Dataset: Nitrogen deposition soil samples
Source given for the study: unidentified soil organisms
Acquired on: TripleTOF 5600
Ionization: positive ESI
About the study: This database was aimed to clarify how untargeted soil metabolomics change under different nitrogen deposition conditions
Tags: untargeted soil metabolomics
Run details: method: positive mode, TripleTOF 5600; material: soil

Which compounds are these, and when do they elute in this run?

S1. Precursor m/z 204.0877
43.022 11
45.038 4
69.036 11
71.017 8
80.049 3
83.001 6
83.995 3
84.046 25 C4H6NO+
85.029 24 C4H5O2+
96.045 28 C5H6NO+
97.028 3
97.034 10
126.056 14 C6H8NO2+ loss of C2H6O3
138.057 100 C7H8NO2+ loss of CH6O3
144.068 8
145.077 4
Annotation: The ion is C8H14NO5+. Elutes at 0.7 min.

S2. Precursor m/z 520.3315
45.037 5
73.049 8
89.061 28 C4H9O2+
131.074 3
133.089 30
177.110 6
177.125 6
265.175 4
281.053 23
282.050 40
326.956 12
327.959 4
503.312 100 C22H47O12+ loss of NH3
Annotation: The ion is C22H50NO12+. Likely class: Organooxygen compounds. Elutes at 2.5 min.

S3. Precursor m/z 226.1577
65.042 5
91.055 100 C7H7+
134.096 12 C9H12N+ loss of C7H8
165.071 5
180.075 4
181.101 11 C14H13+ loss of C2H7N
208.067 3
226.157 19
Annotation: The ion is C16H20N+. Likely class: Benzene and substituted derivatives. Elutes at 2.6 min.

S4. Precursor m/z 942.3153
199.073 13
215.071 6 C13H11O3+
347.094 9 C21H15O5+
359.082 12 C11H19O13+
359.100 7 C15H19O10+
453.124 3
453.134 5 C28H21O6+
613.148 5
707.164 15
709.203 5 C43H33O10+
800.233 8 C45H38NO13+
801.204 4 C48H33O12+
801.243 22
813.231 32 C50H37O11+
907.273 100 C56H43O12+ loss of H2O + NH3
907.320 3
925.257 14
925.289 42 C56H45O13+ loss of NH3
Annotation: The ion is C56H48NO13+. Elutes at 3.7 min.

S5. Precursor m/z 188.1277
41.042 13
44.018 13
55.020 9
55.057 90
57.074 14
65.039 10 C5H5+
67.055 13 C5H7+
69.039 10
69.070 10 C5H9+
75.026 10
79.055 97 C6H7+
81.072 16
83.052 11
83.086 72 C6H11+
86.060 19 C4H8NO+
86.966 15
89.039 13 C7H5+ loss of C2H13NO3
91.054 38 C7H7+ loss of C2H11NO3
97.102 85 C7H13+ loss of C2H5NO3
100.109 12
100.115 18
102.035 16
105.066 8
107.085 100 C8H11+ loss of CH7NO3
111.080 17 C7H11O+ loss of C2H7NO2
124.111 25 C8H14N+ loss of CH2O2 + H2O
125.095 79
129.040 14
135.088 9
142.073 14
142.121 29
143.063 53
144.080 10
152.107 87 C9H14NO+ loss of 2 H2O
153.094 20
170.119 42 C9H16NO2+ loss of H2O
Annotation: C9H18NO3+; most likely C9H17NO3 as [M+H]+. No structure assigned. Elutes at 2.6 min.
Chance of each structure for C9H17NO3 [M+H]+: 0.44 9-amino-9-oxononanoic acid, NC(=O)CCCCCCCC(=O)O | 0.56 other

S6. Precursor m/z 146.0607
55.938 5
57.937 4
59.934 5
65.041 17
72.939 10
84.958 3
89.039 18 C7H5+ loss of C2H3NO
90.048 11
91.055 100 C7H7+ loss of C2HNO
100.958 3
110.103 2
116.048 4 C8H6N+ loss of CH2O
117.057 39
118.065 65 C8H8N+ loss of CO
146.062 4 C9H8NO+ precursor
Annotation: The ion is C9H8NO+. Elutes at 3.3 min.

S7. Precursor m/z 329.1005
98.984 100 C2H4KO2+
105.072 9
138.973 5
214.915 6
Annotation: C13H22KO7+; most likely C13H22O7 as [M+K]+. No structure assigned. Another ion of the same compound would help confirm this. Elutes at 3.7 min.

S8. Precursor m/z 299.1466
43.021 5
45.038 10
55.056 15 C4H7+
57.037 4
69.034 72 C4H5O+
71.050 8 C4H7O+
83.050 42 C5H7O+
84.959 18
85.029 29 C4H5O2+
91.055 44 C7H7+
95.091 8
97.069 6
105.071 17 C8H9+
107.048 8
107.085 100 C8H11+
111.046 16
119.089 17
121.101 9 C9H13+
129.056 47 C6H9O3+
135.079 75
137.095 5
139.080 5
145.097 5
147.062 24
149.018 5
211.062 8 C10H11O5+ loss of C5H12O
216.931 6
239.116 6
239.156 6
248.992 6
265.015 33
281.052 36
281.083 7
281.130 13
283.046 20
299.148 22 C15H23O6+ precursor
Annotation: C15H23O6+; most likely C15H22O6 as [M+H]+. No structure assigned. Elutes at 3.4 min.
Chance of each structure for C15H22O6 [M+H]+: 0.18 Cc1ccc(C2OC(CO)C(O)C(C(O)CO)O2)cc1C | 0.04 Cc1ccc(C2OCC(O)C(C(O)C(O)CO)O2)cc1C | 0.78 other

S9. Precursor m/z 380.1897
57.036 2
69.035 100 C4H5O+
87.045 39 C4H7O2+
102.134 22
105.055 13 C4H9O3+
155.070 68 C8H11O3+
173.084 42
191.099 36
241.106 18
259.112 37
259.129 14
263.988 19
277.132 24
345.170 37
Annotation: The ion is C16H30NO9+. Likely class: Carboxylic acids and derivatives. Elutes at 3.8 min.

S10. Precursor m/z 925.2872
107.052 7
199.076 11 C13H11O2+
199.089 4
215.072 11 C13H11O3+
229.077 8
239.065 4
345.078 4
347.100 4
347.108 2
349.122 6 C25H17O2+
359.090 20
359.112 2
361.112 2
375.118 2
451.118 4
453.136 30 C28H21O6+
455.154 7
477.109 4
559.171 5 C42H23O2+
585.155 6
585.188 4
707.187 18 C43H31O10+
709.202 9
719.176 18
719.236 6 C45H35O9+
801.189 4
801.230 17 C49H37O11+
801.267 15 C50H41O10+
803.255 10 C49H39O11+
813.217 18 C53H33O9+
813.242 24 C50H37O11+
813.271 4
831.253 2
907.274 100 C56H43O12+ loss of H2O
907.327 4
908.263 5
Annotation: C56H45O13+; most likely C56H44O13 as [M+H]+. No structure assigned. Likely class: 2-arylbenzofuran flavonoids. Elutes at 3.7 min.
Chance of each structure for C56H44O13 [M+H]+: 0.15 Kobophenol A, Oc1ccc(C2Oc3cc(O)cc(C4c5c(cc(O)cc5C5C(c6ccc(O)cc6)OC(c6ccc(O)cc6)C5c5cc(O)cc(O)c5)OC4c4ccc(O)cc4)c3C2c2cc(O)cc(O)c2)cc1 | 0.06 Oc1ccc(C(O)C2c3c(C4c5cc(O)cc6c5C(c5cc(O)cc(O)c5C4c4ccc(O)cc4)C(c4ccc(O)cc4)O6)c(O)cc(O)c3C(c3ccc(O)cc3)C2c2cc(O)cc(O)c2)cc1 | 0.05 Oc1ccc(C(O)C2c3c4c(cc(O)c3C(c3ccc(O)cc3)C2c2cc(O)cc(O)c2)OC(c2ccc(O)cc2)C4c2cc(O)cc3c2C(c2cc(O)cc(O)c2)C(c2ccc(O)cc2)O3)cc1 (in silico) | 0.74 other

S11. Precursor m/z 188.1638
41.044 37
43.058 18
44.015 5
55.055 52 C4H7+
57.071 19 C4H9+
67.057 25
69.070 100 C5H9+
71.046 5
71.088 8
72.046 5
72.079 11
77.039 7 C6H5+
79.054 48 C6H7+
81.072 20
82.012 3
83.049 6 C5H7O+
83.084 8
86.096 9 C5H12N+
86.960 9
88.952 9
91.055 38 C7H7+ loss of C3H15NO2
93.070 64 C7H9+ loss of C3H13NO2
97.064 53 C6H9O+ loss of C4H13NO
107.086 22 C8H11+ loss of C2H11NO2
107.095 10
109.100 10
111.077 16
111.119 26
128.105 5
135.114 32
135.122 11
153.129 15 C10H17O+ loss of H2O + NH3
Annotation: The ion is C10H22NO2+. Elutes at 3.4 min.
